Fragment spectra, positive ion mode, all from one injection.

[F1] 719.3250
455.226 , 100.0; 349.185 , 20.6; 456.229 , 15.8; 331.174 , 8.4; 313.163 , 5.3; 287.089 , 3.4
Unknown. Retention time: 4.2 min.

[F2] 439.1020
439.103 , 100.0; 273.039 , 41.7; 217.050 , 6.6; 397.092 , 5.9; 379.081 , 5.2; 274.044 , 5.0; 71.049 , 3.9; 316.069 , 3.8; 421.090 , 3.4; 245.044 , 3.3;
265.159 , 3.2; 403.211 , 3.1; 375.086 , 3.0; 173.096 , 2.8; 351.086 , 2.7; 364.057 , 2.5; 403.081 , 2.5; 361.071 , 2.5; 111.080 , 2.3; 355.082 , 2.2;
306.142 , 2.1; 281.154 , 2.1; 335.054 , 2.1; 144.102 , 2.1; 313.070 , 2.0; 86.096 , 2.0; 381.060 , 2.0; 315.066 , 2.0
C23H19O9+; most likely C23H18O9 as [M+H]+. No structure assigned. Retention time: 4.2 min.
Fragment ions: m/z 71.049 C4H7O+; m/z 111.080 C7H11O+; m/z 173.096 C12H13O+; m/z 217.050 C12H9O4+; m/z 245.044 C13H9O5+; m/z 273.039 C14H9O6+; m/z 313.070 C17H13O6+; m/z 315.066 C20H11O4+; m/z 335.054 C19H11O6+; m/z 351.086 C20H15O6+ (C3H4O3 lost); m/z 355.082 C19H15O7+ (C4H4O2 lost); m/z 361.071 C21H13O6+ (C2H6O3 lost); m/z 375.086 C22H15O6+ (CH2O2 + H2O lost); m/z 379.081 C21H15O7+ (C2H4O2 lost); m/z 381.060 C20H13O8+ (C3H6O lost); m/z 397.092 C21H17O8+ (C2H2O lost); m/z 403.081 C23H15O7+ (2 H2O lost); m/z 439.103 C23H19O9+ precursor

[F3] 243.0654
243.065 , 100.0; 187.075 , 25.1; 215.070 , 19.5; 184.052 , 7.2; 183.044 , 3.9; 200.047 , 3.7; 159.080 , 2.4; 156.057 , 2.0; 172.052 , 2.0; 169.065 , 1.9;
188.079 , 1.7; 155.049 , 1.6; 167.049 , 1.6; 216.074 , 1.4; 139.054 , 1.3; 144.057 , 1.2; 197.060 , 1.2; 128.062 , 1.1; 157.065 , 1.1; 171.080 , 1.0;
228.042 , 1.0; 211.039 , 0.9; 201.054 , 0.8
The ion is C14H11O4+. Retention time: 4.2 min.
Fragment ions: m/z 139.054 C11H7+; m/z 155.049 C11H7O+ (C3H4O3 lost); m/z 157.065 C11H9O+ (C3H2O3 lost); m/z 159.080 C11H11O+ (C3O3 lost); m/z 167.049 C12H7O+ (C2H4O3 lost); m/z 169.065 C12H9O+ (C2H2O3 lost); m/z 171.080 C12H11O+ (C2O3 lost); m/z 183.044 C12H7O2+ (C2H4O2 lost); m/z 184.052 C12H8O2+•; m/z 187.075 C12H11O2+ (C2O2 lost); m/z 197.060 C13H9O2+ (CH2O2 lost); m/z 200.047 C12H8O3+•; m/z 215.070 C13H11O3+ (CO lost); m/z 243.065 C14H11O4+ precursor

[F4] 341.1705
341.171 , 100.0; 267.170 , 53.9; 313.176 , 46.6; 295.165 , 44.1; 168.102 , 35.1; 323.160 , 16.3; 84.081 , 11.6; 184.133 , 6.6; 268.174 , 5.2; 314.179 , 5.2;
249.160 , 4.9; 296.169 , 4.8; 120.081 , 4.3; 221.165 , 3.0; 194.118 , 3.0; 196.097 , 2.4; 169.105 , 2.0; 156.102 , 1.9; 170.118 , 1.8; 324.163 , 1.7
C16H25N2O6+; most likely C16H24N2O6 as [M+H]+. No structure assigned. Retention time: 4.2 min.
Fragment ions: m/z 84.081 C5H10N+; m/z 120.081 C8H10N+; m/z 168.102 C9H14NO2+; m/z 184.133 C10H18NO2+; m/z 194.118 C11H16NO2+; m/z 196.097 C10H14NO3+; m/z 221.165 C13H21N2O+; m/z 249.160 C14H21N2O2+ (C2H4O4 lost); m/z 267.170 C14H23N2O3+ (C2H2O3 lost); m/z 295.165 C15H23N2O4+ (CH2O2 lost); m/z 313.176 C15H25N2O5+ (CO lost); m/z 323.160 C16H23N2O5+ (H2O lost); m/z 341.171 C16H25N2O6+ precursor

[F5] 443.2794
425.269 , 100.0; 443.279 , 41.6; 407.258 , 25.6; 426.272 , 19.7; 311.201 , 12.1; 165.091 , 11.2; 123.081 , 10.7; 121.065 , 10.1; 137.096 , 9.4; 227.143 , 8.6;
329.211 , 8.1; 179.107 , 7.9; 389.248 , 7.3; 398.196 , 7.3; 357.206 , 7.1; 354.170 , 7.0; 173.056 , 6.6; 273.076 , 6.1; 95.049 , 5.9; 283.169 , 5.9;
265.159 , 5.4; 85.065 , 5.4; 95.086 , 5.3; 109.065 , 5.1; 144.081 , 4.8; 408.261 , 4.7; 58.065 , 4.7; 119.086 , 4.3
The ion is C27H39O5+. Retention time: 4.1 min.
Fragment ions: m/z 85.065 C5H9O+; m/z 95.049 C6H7O+; m/z 95.086 C7H11+; m/z 109.065 C7H9O+; m/z 119.086 C9H11+; m/z 121.065 C8H9O+; m/z 123.081 C8H11O+; m/z 137.096 C9H13O+; m/z 165.091 C10H13O2+; m/z 179.107 C11H15O2+; m/z 227.143 C16H19O+; m/z 265.159 C19H21O+; m/z 273.076 C15H13O5+; m/z 283.169 C19H23O2+; m/z 311.201 C21H27O2+; m/z 329.211 C21H29O3+; m/z 357.206 C22H29O4+ (C5H10O lost); m/z 389.248 C27H33O2+ (3 H2O lost); m/z 407.258 C27H35O3+ (2 H2O lost); m/z 425.269 C27H37O4+ (H2O lost); m/z 443.279 C27H39O5+ precursor

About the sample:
Source: Alternaria
MS platform: Q Exactive
Time: 3 weeks
Method: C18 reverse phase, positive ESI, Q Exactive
Material: fungal culture extract
Extract: ethyl acetate
Title: Chemical and Genetic Fungal Diversity
